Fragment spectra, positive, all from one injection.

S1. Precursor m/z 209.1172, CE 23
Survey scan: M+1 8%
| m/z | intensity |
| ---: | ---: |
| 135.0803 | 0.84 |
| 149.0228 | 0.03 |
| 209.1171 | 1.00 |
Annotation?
Ion formula C12H17O3+; adduct and structure open. Estimated probability 0.99. Retention 1334 s.
Assigned peaks: 135.0803: C9H11O+ (C3H6O2 lost); 209.1171: precursor

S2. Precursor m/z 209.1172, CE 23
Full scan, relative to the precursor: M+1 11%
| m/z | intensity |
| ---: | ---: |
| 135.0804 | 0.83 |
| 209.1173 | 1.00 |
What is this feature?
Ion formula C12H17O3+; adduct and structure open. Estimated probability 0.98. Retention 1344 s.
Assigned peaks: 135.0804: C9H11O+ (C3H6O2 lost); 209.1173: precursor

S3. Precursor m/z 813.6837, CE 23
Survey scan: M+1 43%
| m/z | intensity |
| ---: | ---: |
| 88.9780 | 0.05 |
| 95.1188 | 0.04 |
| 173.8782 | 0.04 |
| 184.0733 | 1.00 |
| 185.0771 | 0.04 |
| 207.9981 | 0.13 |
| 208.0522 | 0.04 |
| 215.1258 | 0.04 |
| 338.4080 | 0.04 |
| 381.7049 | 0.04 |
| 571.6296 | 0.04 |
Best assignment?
[M+H]+ of SM 42:2;O2, C47H93N2O6P (rule-based lipid annotation). Retention 1353 s.
Assigned peaks: 184.0733: C5H15NO4P+

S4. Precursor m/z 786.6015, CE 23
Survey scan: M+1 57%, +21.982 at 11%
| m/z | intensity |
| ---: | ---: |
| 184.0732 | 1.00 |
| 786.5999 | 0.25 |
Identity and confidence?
PC 36:2, C44H84NO8P, [M+H]+; phosphatidylcholine by its class-specific fragments. Only the total of carbons and double bonds is known. Retention 1340 s.
Assigned peaks: 184.0732: C5H15NO4P+; 786.5999: precursor

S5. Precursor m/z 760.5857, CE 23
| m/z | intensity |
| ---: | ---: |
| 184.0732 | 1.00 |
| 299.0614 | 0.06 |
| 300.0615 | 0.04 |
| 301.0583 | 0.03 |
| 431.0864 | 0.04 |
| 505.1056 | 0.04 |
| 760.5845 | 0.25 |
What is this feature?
C42H83NO8P+; most likely C42H82NO8P as [M+H]+. No structure assigned. Likely class: Glycerophospholipids. Estimated probability 0.97. Retention 1336 s.
Assigned peaks: 184.0732: C5H15NO4P+; 760.5845: precursor

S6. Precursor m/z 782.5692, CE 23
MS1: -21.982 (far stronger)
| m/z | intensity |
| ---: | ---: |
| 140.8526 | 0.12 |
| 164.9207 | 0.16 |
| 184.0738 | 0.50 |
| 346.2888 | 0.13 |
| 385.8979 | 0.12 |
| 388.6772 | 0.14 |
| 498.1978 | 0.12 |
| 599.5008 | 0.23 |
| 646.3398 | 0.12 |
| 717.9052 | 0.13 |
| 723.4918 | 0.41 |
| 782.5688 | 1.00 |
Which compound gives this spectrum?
Ion formula C42H82NNaO8P+; adduct and structure open. Likely class: Glycerophospholipids. This ion alone may not settle the call. Estimated probability 0.90. Retention 1355 s.
Assigned peaks: 599.5008: C37H68NaO4+; 723.4918: C39H73NaO8P+ (C3H9N lost); 782.5688: precursor

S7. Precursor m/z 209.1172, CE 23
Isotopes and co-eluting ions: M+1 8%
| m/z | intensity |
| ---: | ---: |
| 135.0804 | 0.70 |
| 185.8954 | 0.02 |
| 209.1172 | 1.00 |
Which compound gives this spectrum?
Ion formula C12H17O3+; adduct and structure open. Estimated probability 0.98. Retention 1355 s.
Assigned peaks: 135.0804: C9H11O+ (C3H6O2 lost); 209.1172: precursor

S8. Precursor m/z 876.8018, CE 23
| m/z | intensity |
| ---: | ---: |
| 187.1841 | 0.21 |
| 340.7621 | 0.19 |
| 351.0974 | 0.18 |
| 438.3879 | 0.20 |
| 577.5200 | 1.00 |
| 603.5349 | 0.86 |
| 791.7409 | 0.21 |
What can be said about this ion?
Level 3: TG 52:2 | C55H102O6 | [M+NH4]+. Retention 1352 s.
Assigned peaks: 577.5200: C37H69O4+; 603.5349: C39H71O4+

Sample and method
Sample origin: Homo sapiens
Mass spectrometer: Thermo Orbitrap Exploris 240
Preparation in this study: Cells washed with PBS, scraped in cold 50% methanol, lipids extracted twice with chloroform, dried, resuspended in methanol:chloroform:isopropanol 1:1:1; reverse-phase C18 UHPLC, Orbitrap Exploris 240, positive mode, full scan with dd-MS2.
Sample: time: 24 hours post infection; material: cultured fibroblast cells; treatment: mock infection; strain: HFF-hTERT fibroblasts; infection status: Uninfected
Study: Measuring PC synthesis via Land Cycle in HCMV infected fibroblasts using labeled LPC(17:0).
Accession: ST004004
